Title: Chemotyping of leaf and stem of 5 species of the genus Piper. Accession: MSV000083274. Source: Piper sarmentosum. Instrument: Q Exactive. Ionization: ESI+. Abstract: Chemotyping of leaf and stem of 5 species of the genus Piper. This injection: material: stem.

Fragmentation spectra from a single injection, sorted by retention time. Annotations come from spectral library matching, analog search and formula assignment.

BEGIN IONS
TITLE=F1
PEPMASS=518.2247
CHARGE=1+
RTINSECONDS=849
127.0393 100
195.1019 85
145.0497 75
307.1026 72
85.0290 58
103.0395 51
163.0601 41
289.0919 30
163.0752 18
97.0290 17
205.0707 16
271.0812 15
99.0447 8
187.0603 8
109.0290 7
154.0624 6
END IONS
Ion C23H36NO12+, likely [M+NH4]+ of C23H32O12; structure open. Class: Saccharolipids. (p = 0.98).
Chance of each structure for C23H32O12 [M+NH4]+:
C=CCc1cc(OC)c(OC2OC(COC(=O)CC(C)(O)CC(=O)O)C(O)C(O)C2O)c(OC)c1 (in silico) 22%
something else 78%
Peak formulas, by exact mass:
85.0290 C4H5O2+
97.0290 C5H5O2+
99.0447 C5H7O2+
103.0395 C4H7O3+
109.0290 C6H5O2+
127.0393 C6H7O3+
145.0497 C6H9O4+
163.0601 C6H11O5+
163.0752 C10H11O2+
187.0603 C8H11O5+
195.1019 C11H15O3+
205.0707 C8H13O6+
271.0812 C12H15O7+
289.0919 C12H17O8+
307.1026 C12H19O9+

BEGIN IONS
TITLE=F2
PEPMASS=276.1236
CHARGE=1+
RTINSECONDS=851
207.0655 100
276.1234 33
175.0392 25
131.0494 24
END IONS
The ion is C15H18NO4+. (p = 0.99).
Peak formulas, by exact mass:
131.0494 C9H7O+
175.0392 C10H7O3+
207.0655 C11H11O4+
276.1234 precursor

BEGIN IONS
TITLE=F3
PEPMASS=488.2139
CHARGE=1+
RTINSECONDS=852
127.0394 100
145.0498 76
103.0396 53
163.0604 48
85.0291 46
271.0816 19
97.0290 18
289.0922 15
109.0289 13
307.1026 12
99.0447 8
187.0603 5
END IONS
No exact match. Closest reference: 2-(hydroxymethyl)-6-[[3,4,5-trihydroxy-6-(4-prop-2-enylphenoxy)oxan-2-yl]methoxy]oxane-3,4,5-triol, C=CCc1ccc(OC2OC(COC3OC(CO)C(O)C(O)C3O)C(O)C(O)C2O)cc1 ([M+NH4]+ 476.2126), shifted by +12.0000 (+C). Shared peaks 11, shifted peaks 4. Ion C22H34NO11+, neutral C22H30O11. Treat the relationship as a lead only.
Peak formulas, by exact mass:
85.0291 C4H5O2+
97.0290 C5H5O2+
99.0447 C5H7O2+
103.0396 C4H7O3+
109.0289 C6H5O2+
127.0394 C6H7O3+
145.0498 C6H9O4+
163.0604 C6H11O5+
271.0816 C12H15O7+
289.0922 C12H17O8+

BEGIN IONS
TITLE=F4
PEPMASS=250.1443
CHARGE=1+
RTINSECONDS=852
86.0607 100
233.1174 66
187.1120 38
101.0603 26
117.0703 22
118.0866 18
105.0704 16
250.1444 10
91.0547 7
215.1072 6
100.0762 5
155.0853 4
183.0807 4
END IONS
The ion is C14H20NO3+. Class: Carboxylic acids and derivatives. (p = 0.99).
Peak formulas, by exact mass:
86.0607 C4H8NO+
91.0547 C7H7+
100.0762 C5H10NO+
101.0603 C5H9O2+
105.0704 C8H9+
117.0703 C9H9+
118.0866 C5H12NO2+
155.0853 C12H11+
183.0807 C13H11O+
187.1120 C13H15O+
215.1072 C14H15O2+
233.1174 C14H17O3+
250.1444 precursor

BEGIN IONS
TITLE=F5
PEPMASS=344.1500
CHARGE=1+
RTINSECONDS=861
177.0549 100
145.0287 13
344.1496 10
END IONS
The ion is C19H22NO5+. Class: Cinnamic acids and derivatives. (p = 1.00).
Peak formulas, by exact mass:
145.0287 C9H5O2+
177.0549 C10H9O3+
344.1496 precursor

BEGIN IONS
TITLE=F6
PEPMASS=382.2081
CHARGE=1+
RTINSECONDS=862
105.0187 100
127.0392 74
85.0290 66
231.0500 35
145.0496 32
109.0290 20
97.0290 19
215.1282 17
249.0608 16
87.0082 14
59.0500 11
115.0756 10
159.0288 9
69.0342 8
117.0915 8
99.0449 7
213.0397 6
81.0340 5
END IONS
Ion C16H32NO9+, likely [M+NH4]+ of C16H28O9; structure open. Class: Fatty Acyls. (p = 0.98).
Peak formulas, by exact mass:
59.0500 C3H7O+
69.0342 C4H5O+
81.0340 C5H5O+
85.0290 C4H5O2+
87.0082 C3H3O3+
97.0290 C5H5O2+
99.0449 C5H7O2+
105.0187 C3H5O4+
109.0290 C6H5O2+
115.0756 C6H11O2+
117.0915 C6H13O2+
127.0392 C6H7O3+
145.0496 C6H9O4+
159.0288 C6H7O5+
215.1282 C11H19O4+

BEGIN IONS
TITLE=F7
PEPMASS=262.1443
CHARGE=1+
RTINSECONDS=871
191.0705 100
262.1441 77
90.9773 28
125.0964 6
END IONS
The ion is C15H20NO3+. Class: Cinnamic acids and derivatives. (p = 1.00).
Peak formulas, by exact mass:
125.0964 C8H13O+
191.0705 C11H11O3+
262.1441 precursor

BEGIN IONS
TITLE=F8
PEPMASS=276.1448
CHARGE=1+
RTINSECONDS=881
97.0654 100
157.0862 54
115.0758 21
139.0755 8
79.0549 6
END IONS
Ion C12H22NO6+, likely [M+NH4]+ of C12H18O6; structure open. Class: Carboxylic acids and derivatives. (p = 0.97).
Peak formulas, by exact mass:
79.0549 C6H7+
97.0654 C6H9O+
115.0758 C6H11O2+
139.0755 C8H11O2+
157.0862 C8H13O3+

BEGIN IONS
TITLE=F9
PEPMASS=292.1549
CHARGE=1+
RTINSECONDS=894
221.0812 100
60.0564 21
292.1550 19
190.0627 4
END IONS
The ion is C16H22NO4+. Class: Cinnamic acids and derivatives. (p = 1.00).
Peak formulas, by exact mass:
221.0812 C12H13O4+
292.1550 precursor

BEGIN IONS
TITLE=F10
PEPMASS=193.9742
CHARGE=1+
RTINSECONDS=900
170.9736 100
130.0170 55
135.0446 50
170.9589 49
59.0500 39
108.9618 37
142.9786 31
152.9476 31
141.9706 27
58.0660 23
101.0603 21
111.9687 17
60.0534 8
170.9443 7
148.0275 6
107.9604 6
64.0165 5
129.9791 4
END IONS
No annotation.

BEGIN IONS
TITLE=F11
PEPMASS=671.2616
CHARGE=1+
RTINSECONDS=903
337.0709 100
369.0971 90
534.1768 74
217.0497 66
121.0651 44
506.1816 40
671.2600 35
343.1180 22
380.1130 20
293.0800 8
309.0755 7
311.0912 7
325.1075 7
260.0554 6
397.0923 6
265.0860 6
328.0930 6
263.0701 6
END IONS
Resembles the [M+H]+ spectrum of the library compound (COc1cc(C2c3c(cc(OC)c(O)c3OC)C=C(C(=O)NCCc3ccc(O)cc3)C2C(=O)NCCc2ccc(O)cc2)cc(OC)c1O, m/z 685.2756); the precursor differs by -CH2. (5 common, 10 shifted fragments) Formula C37H38N2O10, [M+H]+. Likely change: one CH2 fewer (demethylated form or lower homolog). The link is tentative.
Peak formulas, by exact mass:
121.0651 C8H9O+
217.0497 C12H9O4+
263.0701 C17H11O3+
265.0860 C17H13O3+
309.0755 C18H13O5+
311.0912 C18H15O5+
325.1075 C19H17O5+
337.0709 C19H13O6+
343.1180 C19H19O6+
369.0971 C20H17O7+
380.1130 C21H18NO6+
506.1816 C28H28NO8+
534.1768 C29H28NO9+
671.2600 precursor

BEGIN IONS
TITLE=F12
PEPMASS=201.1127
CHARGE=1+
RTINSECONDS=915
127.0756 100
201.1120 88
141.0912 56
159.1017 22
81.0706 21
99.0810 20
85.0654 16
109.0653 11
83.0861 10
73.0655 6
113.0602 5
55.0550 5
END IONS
The ion is C10H17O4+. (p = 0.99).
Peak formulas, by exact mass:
55.0550 C4H7+
73.0655 C4H9O+
81.0706 C6H9+
83.0861 C6H11+
85.0654 C5H9O+
99.0810 C6H11O+
109.0653 C7H9O+
113.0602 C6H9O2+
127.0756 C7H11O2+
141.0912 C8H13O2+
159.1017 C8H15O3+
201.1120 precursor

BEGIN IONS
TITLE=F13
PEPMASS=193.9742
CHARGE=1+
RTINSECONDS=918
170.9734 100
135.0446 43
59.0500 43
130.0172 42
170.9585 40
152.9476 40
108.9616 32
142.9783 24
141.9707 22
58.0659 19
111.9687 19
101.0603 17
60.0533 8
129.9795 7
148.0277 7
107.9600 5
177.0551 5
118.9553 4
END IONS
Not annotated.

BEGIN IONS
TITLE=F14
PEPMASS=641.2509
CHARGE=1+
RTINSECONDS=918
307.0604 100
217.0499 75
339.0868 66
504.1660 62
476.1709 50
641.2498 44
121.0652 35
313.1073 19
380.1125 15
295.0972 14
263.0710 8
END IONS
Ion C36H37N2O9+, likely [M+H]+ of C36H36N2O9; structure open. (p = 0.99).
Chance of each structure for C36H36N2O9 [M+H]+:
COc1cc(C2c3c(cc(O)c(O)c3OC)C=C(C(=O)NCCc3ccc(O)cc3)C2C(=O)NCCc2ccc(O)cc2)ccc1O (in silico) 10%
COc1cc2c(c(OC)c1O)C(c1ccc(O)c(O)c1)C(C(=O)NCCc1ccc(O)cc1)C(C(=O)NCCc1ccc(O)cc1)=C2 10%
COc1cc(C2c3c(cc(OC)c(O)c3O)C=C(C(=O)NCCc3ccc(O)cc3)C2C(=O)NCCc2ccc(O)cc2)ccc1O (in silico) 6%
something else 74%
Peak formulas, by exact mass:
121.0652 C8H9O+
217.0499 C12H9O4+
263.0710 C17H11O3+
295.0972 C18H15O4+
307.0604 C18H11O5+
313.1073 C18H17O5+
339.0868 C19H15O6+
380.1125 C21H18NO6+
476.1709 C27H26NO7+
504.1660 C28H26NO8+
641.2498 precursor

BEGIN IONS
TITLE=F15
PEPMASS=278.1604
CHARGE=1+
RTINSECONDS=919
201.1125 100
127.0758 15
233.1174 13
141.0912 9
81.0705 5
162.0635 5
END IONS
Ion C12H24NO6+, likely [M+NH4]+ of C12H20O6; structure open. (p = 0.95).
Peak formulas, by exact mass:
81.0705 C6H9+
127.0758 C7H11O2+
141.0912 C8H13O2+
201.1125 C10H17O4+

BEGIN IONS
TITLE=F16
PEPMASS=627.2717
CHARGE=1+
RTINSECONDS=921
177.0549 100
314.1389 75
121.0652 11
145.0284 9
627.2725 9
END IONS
The ion is C36H39N2O8+. Class: Phenols. (p = 1.00).
Peak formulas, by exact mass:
121.0652 C8H9O+
145.0284 C9H5O2+
177.0549 C10H9O3+
314.1389 C18H20NO4+
627.2725 precursor

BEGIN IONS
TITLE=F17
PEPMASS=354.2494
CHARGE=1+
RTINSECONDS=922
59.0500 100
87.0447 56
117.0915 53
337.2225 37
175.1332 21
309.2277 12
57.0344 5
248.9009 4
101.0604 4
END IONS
Ion C16H36NO7+, likely [M+NH4]+ of C16H32O7; structure open. (p = 0.98).
Chance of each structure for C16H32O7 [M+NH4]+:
CC(O)COC(C)COC(C)COC(C)COC(C)COC=O (in silico) 11%
CC(COC(C)COC(C)COC(C)COC(C)CO)OC=O (in silico) 5%
something else 84%
Peak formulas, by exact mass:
57.0344 C3H5O+
59.0500 C3H7O+
87.0447 C4H7O2+
101.0604 C5H9O2+
117.0915 C6H13O2+
175.1332 C9H19O3+
309.2277 C15H33O6+
337.2225 C16H33O7+

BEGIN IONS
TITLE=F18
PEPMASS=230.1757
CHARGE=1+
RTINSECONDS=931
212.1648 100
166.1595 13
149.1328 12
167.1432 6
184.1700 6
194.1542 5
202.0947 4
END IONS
Ion C12H24NO3+, likely [M+H]+ of C12H23NO3; structure open. Class: Fatty Acyls. (p = 0.97).
Chance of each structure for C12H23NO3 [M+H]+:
12-amino-12-oxododecanoic acid, NC(=O)CCCCCCCCCCC(=O)O (in silico) 21%
something else 79%
Peak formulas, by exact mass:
149.1328 C11H17+
166.1595 C11H20N+
167.1432 C11H19O+
184.1700 C11H22NO+
194.1542 C12H20NO+
212.1648 C12H22NO2+

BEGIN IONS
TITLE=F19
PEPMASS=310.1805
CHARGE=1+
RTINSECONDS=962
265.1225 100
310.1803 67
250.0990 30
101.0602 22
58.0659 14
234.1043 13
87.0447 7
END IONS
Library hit: Atherosperminine; C20H23NO2; [M+H]+; COc1cc(CCN(C)C)c2ccc3ccccc3c2c1OC. (Alkaloids and derivatives > 6,6a-secoaporphines).
Peak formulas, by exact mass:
58.0659 C3H8N+
234.1043 C17H14O+•
250.0990 C17H14O2+•
265.1225 C18H17O2+
310.1803 precursor

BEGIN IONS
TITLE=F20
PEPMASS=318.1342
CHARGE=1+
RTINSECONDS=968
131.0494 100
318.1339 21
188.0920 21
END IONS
Ion C17H20NO5+, likely [M+H]+ of C17H19NO5; structure open. (p = 0.79).
Chance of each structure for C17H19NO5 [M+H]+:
CC(=O)OC1CN(C(=O)C=Cc2ccccc2)CC1OC(C)=O 43%
COC(=O)C1CC(OC(C)=O)CN1C(=O)C=Cc1ccccc1 12%
something else 45%
Peak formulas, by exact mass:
131.0494 C9H7O+
188.0920 C8H14NO4+
318.1339 precursor
